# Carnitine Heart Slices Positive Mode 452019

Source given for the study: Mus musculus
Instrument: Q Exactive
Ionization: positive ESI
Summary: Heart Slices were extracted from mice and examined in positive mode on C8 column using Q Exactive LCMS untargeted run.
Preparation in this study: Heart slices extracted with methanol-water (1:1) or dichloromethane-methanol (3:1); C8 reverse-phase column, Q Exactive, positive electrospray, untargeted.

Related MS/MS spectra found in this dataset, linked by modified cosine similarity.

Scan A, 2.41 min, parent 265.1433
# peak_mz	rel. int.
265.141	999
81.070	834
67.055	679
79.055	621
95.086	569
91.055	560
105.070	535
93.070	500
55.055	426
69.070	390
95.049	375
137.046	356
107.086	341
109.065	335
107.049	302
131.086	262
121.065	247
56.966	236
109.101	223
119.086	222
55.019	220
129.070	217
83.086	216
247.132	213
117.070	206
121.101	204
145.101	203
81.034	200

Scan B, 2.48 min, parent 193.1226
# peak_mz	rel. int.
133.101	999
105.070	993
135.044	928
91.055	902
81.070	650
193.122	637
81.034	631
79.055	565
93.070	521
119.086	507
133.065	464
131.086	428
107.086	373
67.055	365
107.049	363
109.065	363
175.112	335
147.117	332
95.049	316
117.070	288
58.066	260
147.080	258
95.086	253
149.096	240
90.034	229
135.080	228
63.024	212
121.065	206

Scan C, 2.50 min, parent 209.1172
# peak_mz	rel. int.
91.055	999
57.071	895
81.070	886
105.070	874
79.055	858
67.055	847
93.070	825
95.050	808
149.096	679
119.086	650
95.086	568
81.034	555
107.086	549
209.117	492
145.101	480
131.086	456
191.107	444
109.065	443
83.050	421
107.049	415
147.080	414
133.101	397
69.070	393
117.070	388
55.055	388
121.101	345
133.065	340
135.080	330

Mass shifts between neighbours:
C to A: +56.026, +C3H4O
B to C: +15.995, +O

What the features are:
A: C15H20O4, [M+H]+: 3-methylidene-4-[(E)-3-methyl-4-(4-methyl-5-oxooxolan-2-yl)but-2-enyl]oxolan-2-one or an isomer (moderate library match). C=C1C(=O)OCC1CC=C(C)CC1CC(C)C(=O)O1 Alternative with the same formula: 11a-hydroxy-3,6,10-trimethyl-6,7,8,11-tetrahydro-4H-cyclodeca[b]furan-2,5-dione (CC1=CCCC(C)C(=O)C=C2C(C)C(=O)OC2(O)C1). Class: Prenol lipids.
C: Ion formula C12H17O3+; adduct and structure open. Possibly formed in the source.
B: Ion formula C12H17O2+; adduct and structure open.
